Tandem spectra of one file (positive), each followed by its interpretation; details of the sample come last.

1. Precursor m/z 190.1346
Tall, > 50 %: 95.061 [C5H7N2+ loss of C6H9N] | Medium, 10–50 %: 68.051 [C4H6N+]; 93.058; 96.082 [C6H10N+ loss of C5H6N2]; 108.081 [C7H10N+ loss of C4H6N2]; 190.134 [C11H16N3+ (precursor)] | Short, ≤ 10 %: 80.051 [C5H6N+]; 96.065; 146.095 [C10H12N+ loss of CH4N2]; 173.108
Annotation?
C11H16N3+; most likely C11H15N3 as [M+H]+. No structure assigned. Retention 2.6 min.
Possible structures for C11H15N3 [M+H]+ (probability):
5-[2-(2,5-dimethylpyrrol-1-yl)ethyl]-1H-imidazole, Cc1ccc(C)n1CCc1cnc[nH]1 (0.43)
none of these (0.57)

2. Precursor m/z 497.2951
Tall, > 50 %: 253.197; 261.110 [C15H17O4+]; 351.164 [C19H27O4S+]; 479.284 [C27H43O5S+ loss of H2O] | Medium, 10–50 %: 133.101 [C10H13+]; 157.101 [C12H13+]; 159.117 [C12H15+]; 255.210 [C19H27+]; 283.242 [C21H31+]; 381.315 [C24H45OS+]
What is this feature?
The ion is C27H45O6S+. Likely class: Steroids and steroid derivatives. Retention 4.5 min.

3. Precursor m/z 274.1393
Tall, > 50 %: 95.061 [C5H7N2+]; 190.097 [C10H12N3O+ loss of CH8O4]; 238.119 [C11H16N3O3+ loss of 2 H2O] | Medium, 10–50 %: 112.087 [C5H10N3+]; 154.097 [C7H12N3O+]; 194.092 [C9H12N3O2+ loss of C2H8O3]; 202.098 [C11H12N3O+ loss of H8O4]; 220.107 [C11H14N3O2+ loss of 3 H2O] | Short, ≤ 10 %: 124.087 [C6H10N3+]; 191.101
What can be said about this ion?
C11H20N3O5+; most likely C11H19N3O5 as [M+H]+. No structure assigned. Retention 0.2 min.
Possible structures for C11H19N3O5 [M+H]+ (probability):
O=CC(NCCc1c[nH]cn1)C(O)C(O)C(O)CO (in silico) (0.08)
O=C(CNCCc1cnc[nH]1)C(O)C(O)C(O)CO (in silico) (0.05)
none of these (0.87)

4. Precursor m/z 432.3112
Tall, > 50 %: 105.069 [C8H9+]; 159.117 [C12H15+]; 201.162 [C15H21+]; 215.177; 339.267 [C24H35O+ loss of C2H7NO3]; 413.304; 414.299 [C26H40NO3+ loss of H2O] | Medium, 10–50 %: 133.100 [C10H13+]; 161.132 [C12H17+]; 395.294
What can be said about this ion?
[M+H-H2O]+ of C26H43NO5: Glycoursodeoxycholic acid, CC(CCC(=O)NCC(=O)O)C1CCC2C3C(O)CC4CC(O)CCC4(C)C3CCC12C, or an isomer much like it. Retention 5.3 min.
Possible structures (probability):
Glycoursodeoxycholic acid, CC(CCC(=O)NCC(=O)O)C1CCC2C3C(O)CC4CC(O)CCC4(C)C3CCC12C as [M+H-H2O]+ (0.20)
CC(CCC(=O)NCC(=O)O)C1CCC2C3CC=C4CC(O)CCC4(C)C3CCC12C as [M+H]+ (0.07)
glycodeoxycholic acid, CC(CCC(=O)NCC(=O)O)C1CCC2C3CCC4CC(O)CCC4(C)C3CC(O)C12C as [M+H-H2O]+ (0.04)
Glycohyodeoxycholic acid, CC(CCC(=O)NCC(=O)O)C1CCC2C3CC(O)C4CC(O)CCC4(C)C3CCC12C as [M+H-H2O]+ (0.04)
none of these (0.65)

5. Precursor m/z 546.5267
Tall, > 50 %: 264.269 [C18H34N+] | Medium, 10–50 %: 252.270 [C17H34N+]; 262.254 [C18H32N+]; 265.274; 282.281 [C18H36NO+] | Short, ≤ 10 %: 95.087; 263.256; 280.265; 494.014; 544.457
What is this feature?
C36H68NO2+; most likely C36H69NO3 as [M+H-H2O]+. No structure assigned. Likely class: Sphingolipids. Retention 10.9 min.

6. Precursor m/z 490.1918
Tall, > 50 %: 292.118 [C15H18NO5+]; 310.128 [C15H20NO6+] | Medium, 10–50 %: 120.081 [C8H10N+]; 166.086 [C9H12NO2+]; 178.085 [C10H12NO2+]; 244.096 [C14H14NO3+]; 246.113 [C14H16NO3+]; 264.123 [C14H18NO4+]; 311.132; 472.177
Which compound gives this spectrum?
C21H32NO12+; most likely C21H31NO12 as [M+H]+. No structure assigned. Likely class: Carboxylic acids and derivatives. Retention 0.6 min.
Possible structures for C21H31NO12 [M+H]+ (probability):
O=C(O)C(Cc1ccccc1)NCC1(O)OCC(O)C(OC2OC(CO)C(O)C(O)C2O)C1O (0.24)
O=C(O)C(Cc1ccccc1)NCC1(O)OC(CO)C(OC2OC(CO)C(O)C(O)C2O)C1O (in silico) (0.06)
none of these (0.70)

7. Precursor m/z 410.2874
Tall, > 50 %: 410.288 [C23H40NO5+ (precursor)] | Medium, 10–50 %: 91.054 [C7H7+]; 95.085 [C7H11+]; 109.101 [C8H13+]; 119.084 [C9H11+]; 133.100 [C10H13+]; 144.100; 147.115; 163.148 [C12H19+]; 189.163 [C14H21+]
Best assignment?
The ion is C23H40NO5+. Retention 5.6 min.

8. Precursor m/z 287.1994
Tall, > 50 %: 97.065 [C6H9O+]; 109.065 [C7H9O+]; 145.101 [C11H13+]; 173.132 [C13H17+] | Medium, 10–50 %: 119.085 [C9H11+]; 123.080 [C8H11O+]; 131.085 [C10H11+]; 159.117 [C12H15+]; 269.189 [C19H25O+ loss of H2O]; 287.199 [C19H27O2+ (precursor)]
Which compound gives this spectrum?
C19H27O2+; most likely C19H26O2 as [M+H]+. No structure assigned. Likely class: Steroids and steroid derivatives. Retention 5.2 min.
Possible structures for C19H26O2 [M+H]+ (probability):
CC12CCC3C(CCC4=CC(=O)CCC43C)C1=CCC2O (0.45)
CC1CC2=CC(=O)CCC2C2CCC3(C)C(=O)CCC3C12 (0.05)
CC1CC2C(CCC3(C)C(=O)CCC23)C2CCC(=O)C=C12 (0.04)
none of these (0.46)

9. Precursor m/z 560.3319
Tall, > 50 %: 89.061 [C4H9O2+]; 133.087 [C6H13O3+]; 543.308 [C24H47O13+ loss of NH3] | Medium, 10–50 %: 87.045 [C4H7O2+]; 99.044 [C5H7O2+]; 111.046 [C6H7O2+]; 155.071 [C8H11O3+]; 177.113 [C8H17O4+]; 337.106; 477.149
Best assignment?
C24H50NO13+; most likely C24H46O13 as [M+NH4]+. No structure assigned. Retention 3.2 min.

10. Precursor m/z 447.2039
Tall, > 50 %: 133.066 [C9H9O+]; 159.082 [C11H11O+]; 227.144 [C16H19O+]; 253.160 [C18H21O+] | Medium, 10–50 %: 157.066 [C11H9O+]; 197.097 [C14H13O+]; 213.130 [C15H17O+]; 228.148; 254.164; 271.171 [C18H23O2+]
What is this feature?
The ion is C24H31O8+. Likely class: Steroids and steroid derivatives. Retention 3.6 min.
Possible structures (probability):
16-Glucuronide-estriol, CC12CCC3c4ccc(O)cc4CCC3C1CC(OC1OC(C(=O)O)C(O)C(O)C1O)C2O as [M+H-H2O]+ (0.30)
Estrone-3-(beta-D-glucuronide), CC12CCC3c4ccc(OC5OC(C(=O)O)C(O)C(O)C5O)cc4CCC3C1CCC2=O as [M+H]+ (0.21)
16alpha,17alpha-estriol 17-O-(beta-glucuronate), CC12CCC3c4ccc(O)cc4CCC3C1CC(O)C2OC1OC(C(=O)O)C(O)C(O)C1O as [M+H-H2O]+ (0.20)
CC12CCC3c4ccc(O)cc4CCC3C1CCC2(O)OC1OC(C(=O)O)C(O)C(O)C1O as [M+H-H2O]+ (0.05)
none of these (0.24)

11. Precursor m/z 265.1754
Tall, > 50 %: 84.081 [C5H10N+]; 86.097 [C5H12N+]; 168.102 [C9H14NO2+ loss of C2H11NO3]; 212.128 [C11H18NO3+ loss of 2 H2O + NH3]; 230.138 [C11H20NO4+ loss of H2O + NH3] | Medium, 10–50 %: 98.097 [C6H12N+]; 164.106 [C10H14NO+]; 190.988; 194.118 [C11H16NO2+ loss of H9NO3]; 218.983
Best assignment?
C11H25N2O5+; most likely C11H24N2O5 as [M+H]+. No structure assigned. Likely class: Organooxygen compounds. Retention 0.2 min.
Possible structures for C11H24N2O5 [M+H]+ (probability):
NCCCCCNCC(=O)C(O)C(O)C(O)CO (in silico) (0.08)
NCCCCCNC(C=O)C(O)C(O)C(O)CO (in silico) (0.05)
none of these (0.87)

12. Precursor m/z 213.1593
Tall, > 50 %: 105.034 [C7H5O+]; 165.139 [C10H17N2+ loss of CH4O2] | Medium, 10–50 %: 108.068; 109.077 [C6H9N2+]; 149.060; 151.124 [C9H15N2+ loss of C2H6O2]; 152.131; 166.146; 167.153 [C10H19N2+ loss of CH2O2]; 195.148 [C11H19N2O+ loss of H2O]
What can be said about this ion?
The ion is C11H21N2O2+. Retention 1.4 min.

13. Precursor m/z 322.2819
Tall, > 50 %: 95.060 [C5H7N2+]; 112.086 [C5H10N3+] | Medium, 10–50 %: 322.281 | Short, ≤ 10 %: 96.062; 113.089; 136.919; 154.931; 172.941; 190.954; 304.269
What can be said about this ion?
C19H36N3O+; most likely C19H35N3O as [M+H]+. No structure assigned. Likely class: Fatty Acyls. Retention 6.0 min.
Possible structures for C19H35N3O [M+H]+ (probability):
histamine-C14:0, CCCCCCCCCCCCCC(=O)NCCc1ncc[nH]1 (0.17)
none of these (0.83)

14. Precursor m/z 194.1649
Tall, > 50 %: 95.061 [C5H7N2+ loss of C6H13N] | Medium, 10–50 %: 107.060 [C6H7N2+ loss of C5H13N]; 108.080 [C7H10N+ loss of C4H10N2]; 121.077 [C7H9N2+ loss of C4H11N]; 122.085; 135.048; 135.091 [C8H11N2+ loss of C3H9N]; 165.138 [C10H17N2+ loss of CH3N]; 177.138 [C11H17N2+ loss of NH3]; 194.165 [C11H20N3+ (precursor)]
What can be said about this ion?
C11H20N3+; most likely C11H19N3 as [M+H]+. No structure assigned. Retention 0.4 min.
Possible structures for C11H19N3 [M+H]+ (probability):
CC(C)CCC1NCCc2[nH]cnc21 (0.18)
CC(C)C(C)C1NCCc2[nH]cnc21 (0.12)
4-pentyl-4,5,6,7-tetrahydro-1H-imidazo[4,5-c]pyridine, CCCCCC1NCCc2[nH]cnc21 (0.09)
4-pentan-2-yl-4,5,6,7-tetrahydro-1H-imidazo[4,5-c]pyridine, CCCC(C)C1NCCc2[nH]cnc21 (0.09)
none of these (0.52)

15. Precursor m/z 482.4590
Tall, > 50 %: 264.270 [C18H34N+] | Medium, 10–50 %: 236.238 [C16H30N+]; 252.270 [C17H34N+]; 265.273; 282.281 [C18H36NO+] | Short, ≤ 10 %: 224.239 [C15H30N+]; 237.243; 253.271; 254.249 [C16H32NO+]; 283.282
Identity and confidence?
C30H60NO3+; most likely C30H59NO3 as [M+H]+. No structure assigned. Likely class: Sphingolipids. Retention 9.7 min.

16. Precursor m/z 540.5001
Tall, > 50 %: 250.253 [C17H32N+] | Medium, 10–50 %: 238.254 [C16H32N+]; 251.258; 264.272 [C18H34N+]; 268.266 [C17H34NO+]; 282.277 [C18H36NO+] | Short, ≤ 10 %: 95.087; 272.254; 504.477 [C33H62NO2+ loss of 2 H2O]; 538.367
What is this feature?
The ion is C33H66NO4+. Retention 10.2 min.

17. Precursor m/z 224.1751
Tall, > 50 %: 95.061 [C5H7N2+] | Medium, 10–50 %: 83.061 [C4H7N2+]; 105.036; 142.122 [C8H16NO+ loss of C4H6N2]; 224.174 [C12H22N3O+ (precursor)] | Short, ≤ 10 %: 96.067; 134.096 [C9H12N+ loss of C3H10N2O]; 149.106 [C9H13N2+ loss of C3H9NO]; 162.097; 178.098
Annotation?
C12H22N3O+; most likely C12H21N3O as [M+H]+. No structure assigned. Retention 0.7 min.

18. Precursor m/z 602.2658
Tall, > 50 %: 276.144 [C12H22NO6+] | Medium, 10–50 %: 210.112 [C11H16NO3+]; 258.134 [C12H20NO5+]; 277.147; 438.197 [C18H32NO11+] | Short, ≤ 10 %: 132.102 [C6H14NO2+]; 230.138 [C11H20NO4+]; 248.149; 439.198; 584.252 [C24H42NO15+ loss of H2O]
What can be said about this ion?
C24H44NO16+; most likely C24H43NO16 as [M+H]+. No structure assigned. Retention 0.4 min.

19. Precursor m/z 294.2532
Tall, > 50 %: 95.061 [C5H7N2+]; 112.087 [C5H10N3+] | Medium, 10–50 %: 294.253 [C17H32N3O+ (precursor)] | Short, ≤ 10 %: 68.051; 83.061 [C4H7N2+]; 93.071; 95.086; 96.064; 113.089; 137.059
What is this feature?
C17H32N3O+; most likely C17H31N3O as [M+H]+. No structure assigned. Likely class: Fatty Acyls. Retention 5.3 min.

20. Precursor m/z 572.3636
Tall, > 50 %: 197.153 [C12H21O2+] | Medium, 10–50 %: 103.039 [C4H7O3+]; 198.157; 261.109; 337.105 | Short, ≤ 10 %: 133.085 [C6H13O3+]; 135.116 [C10H15+]; 147.066 [C6H11O4+]; 365.135; 407.186
What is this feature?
C26H54NO12+; most likely C26H50O12 as [M+NH4]+. No structure assigned. Retention 5.2 min.

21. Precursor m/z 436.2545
Tall, > 50 %: 297.223 | Medium, 10–50 %: 95.087 [C7H11+]; 121.102 [C9H13+]; 149.097 [C10H13O+]; 173.133 [C13H17+]; 271.207; 279.212; 298.228; 329.194 [C21H29OS+]; 418.244 [C24H36NO3S+ loss of H2O]
Best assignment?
C24H38NO4S+; most likely C24H37NO4S as [M+H]+. No structure assigned. Likely class: Steroids and steroid derivatives. Retention 4.2 min.

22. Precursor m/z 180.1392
Tall, > 50 %: 123.068; 180.139 [C11H18NO+ (precursor)] | Medium, 10–50 %: 94.067 [C6H8N+ loss of C5H10O]; 125.048 | Short, ≤ 10 %: 79.055 [C6H7+]; 91.054 [C7H7+ loss of C4H11NO]; 124.076 [C7H10NO+ loss of C4H8]; 136.076 [C8H10NO+ loss of C3H8]; 137.083; 150.093 [C9H12NO+ loss of C2H6]
What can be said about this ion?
The ion is C11H18NO+. Retention 3.2 min.

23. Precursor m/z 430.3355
Tall, > 50 %: 120.082 [C8H10N+] | Medium, 10–50 %: 121.085; 166.088 [C9H12NO2+]; 427.343 | Short, ≤ 10 %: 103.054; 107.050; 131.051; 149.061 [C9H9O2+]; 167.092; 428.346
What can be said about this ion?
C27H44NO3+; most likely C27H43NO3 as [M+H]+. No structure assigned. Retention 8.5 min.

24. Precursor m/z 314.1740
Tall, > 50 %: 149.059 [C9H9O2+] | Medium, 10–50 %: 105.033 [C7H5O+]; 141.069 [C11H9+]; 150.062; 169.064 [C12H9O+]; 197.060 [C13H9O2+]; 229.084 [C14H13O3+ loss of C5H11N] | Short, ≤ 10 %: 131.049 [C9H7O+]; 137.060 [C8H9O2+]; 201.089 [C13H13O2+]
Identity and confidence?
The ion is C19H24NO3+. Retention 5.3 min.

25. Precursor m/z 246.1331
Tall, > 50 %: 200.128 [C10H18NO3+ loss of CH2O2] | Medium, 10–50 %: 86.097 [C5H12N+]; 87.033; 128.107 [C7H14NO+]; 131.058; 157.097; 176.080; 182.117 [C10H16NO2+ loss of CH2O2 + H2O]; 201.133; 228.120
What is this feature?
The ion is C11H20NO5+. Retention 0.4 min.
Possible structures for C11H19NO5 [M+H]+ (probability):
CC(C)CC(C(=O)O)N1CC(O)CC1C(=O)O (0.11)
none of these (0.89)

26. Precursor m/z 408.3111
Tall, > 50 %: 337.253 [C24H33O+ loss of H9NO3]; 354.280 [C24H36NO+ loss of 3 H2O] | Medium, 10–50 %: 100.076 [C5H10NO+]; 159.116 [C12H15+]; 199.148 [C15H19+]; 209.132 [C16H17+]; 213.164 [C16H21+]; 227.143; 319.242 [C24H31+ loss of H11NO4]; 338.255
Best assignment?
C24H42NO4+; most likely C24H41NO4 as [M+H]+. No structure assigned. Likely class: Steroids and steroid derivatives. Retention 4.8 min.
Possible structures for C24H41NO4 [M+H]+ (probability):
CC(CCC(N)=O)C1CCC2C3C(O)CC4CC(O)CCC4(C)C3CC(O)C12C (0.45)
CC(CCC(=O)O)C1CCC2C3C(O)CC4CC(N)CCC4(C)C3CC(O)C12C (0.05)
none of these (0.50)

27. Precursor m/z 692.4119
Tall, > 50 %: 89.061 [C4H9O2+]; 133.087 [C6H13O3+]; 675.383 [C30H59O16+ loss of NH3] | Medium, 10–50 %: 87.045 [C4H7O2+]; 99.045 [C5H7O2+]; 111.045 [C6H7O2+]; 155.071 [C8H11O3+]; 177.113 [C8H17O4+]; 676.392; 692.412 [C30H62NO16+ (precursor)]
Which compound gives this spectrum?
C30H62NO16+; most likely C30H58O16 as [M+NH4]+. No structure assigned. Retention 3.4 min.
Possible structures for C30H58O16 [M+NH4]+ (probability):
OCCOCCOCCOCCOCCOCCOC1COC2C(OCCOCCOCCOCCOCCOCCO)COC12 (in silico) (0.08)
O=C(O)CCCCC(=O)OCCOCCOCCOCCOCCOCCOCCOCCOCCOCCOCCOCCO (0.04)
O=C(CCCCC(=O)OCCOCCOCCOCCOCCOCCO)OCCOCCOCCOCCOCCOCCO (in silico) (0.03)
none of these (0.85)

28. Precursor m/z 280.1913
Tall, > 50 %: 234.186 [C15H24NO+ loss of CH2O2]; 262.180 [C16H24NO2+ loss of H2O]; 280.191 [C16H26NO3+ (precursor)] | Medium, 10–50 %: 122.060 [C7H8NO+]; 178.122 [C11H16NO+]; 179.131; 190.124 [C12H16NO+ loss of C4H10O2]; 235.188 | Short, ≤ 10 %: 192.138 [C12H18NO+ loss of C4H8O2]; 263.185
Best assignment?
C16H26NO3+; most likely C16H25NO3 as [M+H]+. No structure assigned. Retention 4.8 min.

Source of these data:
Species: Homo sapiens
MS platform: maXis
Preparation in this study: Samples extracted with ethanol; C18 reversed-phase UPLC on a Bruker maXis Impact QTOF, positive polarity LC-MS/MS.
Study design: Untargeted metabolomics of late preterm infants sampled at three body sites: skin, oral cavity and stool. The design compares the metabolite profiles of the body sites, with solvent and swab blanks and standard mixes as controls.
Clinical group: healthy late preterm infant
Material: feces
Method: C18 RP-UPLC maXis Impact positive mode
Tags: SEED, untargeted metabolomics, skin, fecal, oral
